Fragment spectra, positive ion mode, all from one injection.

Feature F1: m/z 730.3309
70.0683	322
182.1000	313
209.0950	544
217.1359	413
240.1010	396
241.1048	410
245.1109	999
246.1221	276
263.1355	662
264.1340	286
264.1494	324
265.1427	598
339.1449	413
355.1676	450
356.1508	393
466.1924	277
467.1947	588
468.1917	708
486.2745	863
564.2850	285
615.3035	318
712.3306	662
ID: Level 4: C38H44FN7O7 | [M+H]+. Retention 695 s.

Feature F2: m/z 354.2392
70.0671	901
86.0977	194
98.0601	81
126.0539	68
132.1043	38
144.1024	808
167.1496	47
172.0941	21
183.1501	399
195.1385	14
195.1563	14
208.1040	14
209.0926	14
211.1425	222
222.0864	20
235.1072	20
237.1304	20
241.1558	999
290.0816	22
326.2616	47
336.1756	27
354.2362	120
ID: Ion C18H32N3O4+, likely [M+H]+ of C18H31N3O4; structure open. Retention 692 s.

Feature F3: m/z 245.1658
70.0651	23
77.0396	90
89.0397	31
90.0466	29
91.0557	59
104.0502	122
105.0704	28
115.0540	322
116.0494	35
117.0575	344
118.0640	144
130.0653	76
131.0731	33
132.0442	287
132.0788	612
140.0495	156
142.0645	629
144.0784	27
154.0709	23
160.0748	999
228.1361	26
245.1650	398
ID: Ion C15H21N2O+, likely [M+H]+ of C15H20N2O; structure open. Retention 696 s.
Possible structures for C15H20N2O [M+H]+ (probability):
  2'-(2-methylpropyl)spiro[1H-indole-3,3'-pyrrolidine]-2-one, CC(C)CC1NCCC12C(=O)Nc1ccccc12 (in silico), p=8%
  2'-tert-butylspiro[1H-indole-3,3'-pyrrolidine]-2-one, CC(C)(C)C1NCCC12C(=O)Nc1ccccc12, p=6%
  none of these, p=86%

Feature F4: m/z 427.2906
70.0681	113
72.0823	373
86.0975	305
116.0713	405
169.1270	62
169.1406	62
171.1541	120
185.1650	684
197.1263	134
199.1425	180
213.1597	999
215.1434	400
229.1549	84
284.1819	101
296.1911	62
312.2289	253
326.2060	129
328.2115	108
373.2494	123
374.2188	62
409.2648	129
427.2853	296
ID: Ion C21H39N4O5+, likely [M+H]+ of C21H38N4O5; structure open. Retention 690 s.
Possible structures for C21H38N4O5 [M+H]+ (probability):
  CC(C)CC(N)C(=O)NC(C(=O)NC(C(=O)N1CCCC1C(=O)O)C(C)C)C(C)C (in silico), p=5%
  CCC(C)C(N)C(=O)NC(C(=O)NC(C(=O)N1CCCC1C(=O)O)C(C)C)C(C)C (in silico), p=5%
  none of these, p=90%

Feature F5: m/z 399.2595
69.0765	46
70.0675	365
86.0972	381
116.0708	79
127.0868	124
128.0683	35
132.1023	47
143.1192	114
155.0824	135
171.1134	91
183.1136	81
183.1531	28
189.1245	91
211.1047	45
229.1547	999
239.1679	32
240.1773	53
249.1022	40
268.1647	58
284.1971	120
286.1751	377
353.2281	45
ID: Ion C19H35N4O5+, likely [M+H]+ of C19H34N4O5; structure open. Likely class: Polypeptides. Retention 687 s.
Possible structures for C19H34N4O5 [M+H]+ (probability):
  CC(C)CC(N)C(=O)NCC(=O)N1CCCC1C(=O)NC(CC(C)C)C(=O)O (in silico), p=4%
  CCC(C)C(NC(=O)C1CCCN1C(=O)CNC(=O)C(N)CC(C)C)C(=O)O (in silico), p=3%
  CCC(C)C(N)C(=O)NCC(=O)N1CCCC1C(=O)NC(CC(C)C)C(=O)O (in silico), p=3%
  none of these, p=90%

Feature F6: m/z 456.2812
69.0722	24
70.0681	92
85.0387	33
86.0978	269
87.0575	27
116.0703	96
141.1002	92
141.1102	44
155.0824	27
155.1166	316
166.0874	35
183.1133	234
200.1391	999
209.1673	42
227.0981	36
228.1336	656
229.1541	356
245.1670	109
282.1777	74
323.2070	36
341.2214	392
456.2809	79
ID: Ion C21H38N5O6+, likely [M+H]+ of C21H37N5O6; structure open. Retention 697 s.

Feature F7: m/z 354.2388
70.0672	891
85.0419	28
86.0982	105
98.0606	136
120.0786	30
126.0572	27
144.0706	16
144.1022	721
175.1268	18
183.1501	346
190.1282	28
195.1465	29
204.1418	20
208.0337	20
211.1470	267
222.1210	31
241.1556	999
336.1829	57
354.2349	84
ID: Ion C18H32N3O4+, likely [M+H]+ of C18H31N3O4; structure open. Retention 682 s.

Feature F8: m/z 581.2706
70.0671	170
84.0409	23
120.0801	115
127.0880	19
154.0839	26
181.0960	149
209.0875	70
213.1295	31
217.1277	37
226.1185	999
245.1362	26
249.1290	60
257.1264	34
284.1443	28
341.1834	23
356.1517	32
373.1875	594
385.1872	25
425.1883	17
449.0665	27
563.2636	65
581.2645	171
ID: Ion C29H37N6O7+, likely [M+H]+ of C29H36N6O7; structure open. Retention 687 s.

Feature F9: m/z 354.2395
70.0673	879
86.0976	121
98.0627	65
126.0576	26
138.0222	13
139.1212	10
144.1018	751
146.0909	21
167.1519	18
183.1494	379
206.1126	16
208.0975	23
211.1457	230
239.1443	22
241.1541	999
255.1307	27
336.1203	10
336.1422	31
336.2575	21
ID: Ion C18H32N3O4+, likely [M+H]+ of C18H31N3O4; structure open. Retention 691 s.

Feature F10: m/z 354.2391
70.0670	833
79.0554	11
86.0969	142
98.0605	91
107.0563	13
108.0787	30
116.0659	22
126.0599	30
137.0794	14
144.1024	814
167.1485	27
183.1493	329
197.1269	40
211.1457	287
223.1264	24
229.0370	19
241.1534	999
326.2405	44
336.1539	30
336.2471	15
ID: Ion C18H32N3O4+, likely [M+H]+ of C18H31N3O4; structure open. Retention 694 s.

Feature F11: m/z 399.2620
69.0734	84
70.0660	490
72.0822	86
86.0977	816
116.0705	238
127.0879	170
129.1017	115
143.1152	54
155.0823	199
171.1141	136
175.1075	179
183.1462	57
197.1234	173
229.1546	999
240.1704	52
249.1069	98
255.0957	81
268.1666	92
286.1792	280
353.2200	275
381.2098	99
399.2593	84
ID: Ion C19H35N4O5+, likely [M+H]+ of C19H34N4O5; structure open. Likely class: Polypeptides. Retention 690 s.
Possible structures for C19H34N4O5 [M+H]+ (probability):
  CC(C)CC(N)C(=O)NCC(=O)N1CCCC1C(=O)NC(CC(C)C)C(=O)O (in silico), p=4%
  CCC(C)C(NC(=O)C1CCCN1C(=O)CNC(=O)C(N)CC(C)C)C(=O)O (in silico), p=3%
  CCC(C)C(N)C(=O)NCC(=O)N1CCCC1C(=O)NC(CC(C)C)C(=O)O (in silico), p=3%
  none of these, p=90%

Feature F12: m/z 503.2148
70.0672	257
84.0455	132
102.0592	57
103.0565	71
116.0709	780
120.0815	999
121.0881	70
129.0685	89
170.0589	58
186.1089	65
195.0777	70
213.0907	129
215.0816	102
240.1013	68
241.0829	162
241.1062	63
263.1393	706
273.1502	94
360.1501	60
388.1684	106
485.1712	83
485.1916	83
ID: Ion C24H31N4O8+, likely [M+H]+ of C24H30N4O8; structure open. Likely class: Polypeptides. Retention 696 s.
Possible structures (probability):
  O=C(O)CCC(NC(=O)C1CCC(=O)N1)C(=O)NC(Cc1ccccc1)C(=O)N1CCCC1C(=O)O as [M+H]+ (in silico), p=14%
  NC(CCC(=O)O)C(=O)NC(CCC(=O)O)C(=O)NC(Cc1ccccc1)C(=O)N1CCCC1C(=O)O as [M+H-H2O]+ (in silico), p=4%
  none of these, p=82%

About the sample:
Source given for the study: vinegar
Instrument: Agilent 5977B,  TripleTOF5600
Sample metadata: material: commercial vinegar
Data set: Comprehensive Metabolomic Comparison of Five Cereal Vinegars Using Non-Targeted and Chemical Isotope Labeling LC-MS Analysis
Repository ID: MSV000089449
